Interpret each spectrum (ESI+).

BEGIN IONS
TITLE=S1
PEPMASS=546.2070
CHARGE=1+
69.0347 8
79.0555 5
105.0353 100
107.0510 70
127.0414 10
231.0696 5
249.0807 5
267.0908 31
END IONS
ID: No annotation. RT = 334 s

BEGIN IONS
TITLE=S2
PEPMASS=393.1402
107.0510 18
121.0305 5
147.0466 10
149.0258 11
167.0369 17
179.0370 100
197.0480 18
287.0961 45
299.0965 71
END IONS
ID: Unassigned. RT = 397 s

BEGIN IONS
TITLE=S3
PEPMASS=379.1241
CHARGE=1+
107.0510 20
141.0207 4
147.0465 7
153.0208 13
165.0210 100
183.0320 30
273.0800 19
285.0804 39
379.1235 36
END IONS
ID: No annotation. RT = 349 s

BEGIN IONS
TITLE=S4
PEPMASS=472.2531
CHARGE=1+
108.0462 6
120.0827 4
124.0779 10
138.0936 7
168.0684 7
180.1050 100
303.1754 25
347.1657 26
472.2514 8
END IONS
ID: No annotation. RT = 300 s

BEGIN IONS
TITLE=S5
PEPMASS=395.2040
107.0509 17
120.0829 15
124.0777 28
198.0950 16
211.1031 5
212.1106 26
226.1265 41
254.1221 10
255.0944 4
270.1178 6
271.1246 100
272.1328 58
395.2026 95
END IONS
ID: Unknown. RT = 305 s

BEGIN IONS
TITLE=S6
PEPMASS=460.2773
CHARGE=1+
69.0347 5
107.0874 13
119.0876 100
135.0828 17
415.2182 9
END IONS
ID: No annotation. RT = 408 s

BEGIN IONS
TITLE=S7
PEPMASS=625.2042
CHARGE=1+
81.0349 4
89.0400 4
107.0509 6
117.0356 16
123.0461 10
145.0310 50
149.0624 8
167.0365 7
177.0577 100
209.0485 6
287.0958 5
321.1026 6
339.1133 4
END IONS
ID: No annotation. RT = 327 s

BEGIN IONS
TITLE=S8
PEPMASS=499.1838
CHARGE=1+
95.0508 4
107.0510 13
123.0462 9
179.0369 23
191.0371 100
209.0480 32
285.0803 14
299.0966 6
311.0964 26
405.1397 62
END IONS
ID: Unknown. RT = 393 s

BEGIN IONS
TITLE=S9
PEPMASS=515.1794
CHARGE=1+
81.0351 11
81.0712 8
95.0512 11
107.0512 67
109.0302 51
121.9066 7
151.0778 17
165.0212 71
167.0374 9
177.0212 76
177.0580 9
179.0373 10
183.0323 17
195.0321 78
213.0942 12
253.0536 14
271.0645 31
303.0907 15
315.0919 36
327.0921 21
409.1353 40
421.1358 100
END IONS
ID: Not annotated. RT = 410 s

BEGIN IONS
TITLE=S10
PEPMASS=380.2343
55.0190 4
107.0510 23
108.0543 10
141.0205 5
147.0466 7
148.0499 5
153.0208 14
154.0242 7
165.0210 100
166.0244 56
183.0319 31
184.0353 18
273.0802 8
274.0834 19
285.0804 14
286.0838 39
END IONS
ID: Not annotated. RT = 350 s

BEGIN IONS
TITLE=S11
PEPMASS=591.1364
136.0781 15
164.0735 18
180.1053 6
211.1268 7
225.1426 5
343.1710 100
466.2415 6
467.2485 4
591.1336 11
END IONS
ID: No confident match or formula. RT = 352 s

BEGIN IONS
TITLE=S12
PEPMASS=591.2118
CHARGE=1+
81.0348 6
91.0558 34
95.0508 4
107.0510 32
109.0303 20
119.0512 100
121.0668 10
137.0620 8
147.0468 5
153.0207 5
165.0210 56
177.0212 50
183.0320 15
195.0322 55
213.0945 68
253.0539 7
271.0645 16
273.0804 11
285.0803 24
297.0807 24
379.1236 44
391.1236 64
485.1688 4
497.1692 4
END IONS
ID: No confident match or formula. RT = 432 s

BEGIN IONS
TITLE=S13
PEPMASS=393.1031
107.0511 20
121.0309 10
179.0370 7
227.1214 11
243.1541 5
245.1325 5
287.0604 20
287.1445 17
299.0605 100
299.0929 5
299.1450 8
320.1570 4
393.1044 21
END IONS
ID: No confident match or formula. RT = 374 s

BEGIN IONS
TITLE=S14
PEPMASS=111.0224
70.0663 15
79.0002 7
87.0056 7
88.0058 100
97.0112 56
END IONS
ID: Unassigned. RT = 447 s

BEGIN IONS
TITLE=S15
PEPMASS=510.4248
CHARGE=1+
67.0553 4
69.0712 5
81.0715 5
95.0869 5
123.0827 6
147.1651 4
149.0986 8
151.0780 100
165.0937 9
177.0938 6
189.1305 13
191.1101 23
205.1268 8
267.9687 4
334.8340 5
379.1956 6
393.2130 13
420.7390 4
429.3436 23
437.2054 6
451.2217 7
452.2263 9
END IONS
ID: Unknown. RT = 450 s

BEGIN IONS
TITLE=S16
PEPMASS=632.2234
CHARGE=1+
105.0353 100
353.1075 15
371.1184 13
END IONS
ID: Unknown. RT = 455 s

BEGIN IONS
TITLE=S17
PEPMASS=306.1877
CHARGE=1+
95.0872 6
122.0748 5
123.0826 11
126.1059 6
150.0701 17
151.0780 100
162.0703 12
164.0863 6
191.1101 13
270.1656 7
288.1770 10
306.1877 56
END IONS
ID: Unassigned. RT = 386 s

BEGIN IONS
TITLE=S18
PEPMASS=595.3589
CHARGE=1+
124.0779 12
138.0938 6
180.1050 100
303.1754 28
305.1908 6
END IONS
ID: Unknown. RT = 372 s

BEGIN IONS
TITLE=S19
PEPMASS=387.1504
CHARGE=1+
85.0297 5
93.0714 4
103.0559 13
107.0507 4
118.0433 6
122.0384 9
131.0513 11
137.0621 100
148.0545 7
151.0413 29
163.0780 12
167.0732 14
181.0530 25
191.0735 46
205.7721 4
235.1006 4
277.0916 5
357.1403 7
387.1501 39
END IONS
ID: Not annotated. RT = 320 s

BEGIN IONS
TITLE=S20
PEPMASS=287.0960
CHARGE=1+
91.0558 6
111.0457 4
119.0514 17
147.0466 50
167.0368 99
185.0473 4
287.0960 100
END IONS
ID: No annotation. RT = 344 s

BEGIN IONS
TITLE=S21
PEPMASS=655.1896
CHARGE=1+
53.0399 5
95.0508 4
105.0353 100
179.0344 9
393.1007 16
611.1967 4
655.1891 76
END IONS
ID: No confident match or formula. RT = 393 s

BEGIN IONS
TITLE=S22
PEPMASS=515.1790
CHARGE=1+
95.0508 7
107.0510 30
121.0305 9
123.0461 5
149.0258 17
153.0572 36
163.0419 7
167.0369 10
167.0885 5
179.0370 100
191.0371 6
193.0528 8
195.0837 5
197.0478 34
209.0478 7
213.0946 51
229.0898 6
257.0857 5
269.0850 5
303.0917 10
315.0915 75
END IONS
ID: Unknown. RT = 376 s

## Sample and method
Organism or sample type: Mus musculus
Mass spectrometer: Q Exactive
Study: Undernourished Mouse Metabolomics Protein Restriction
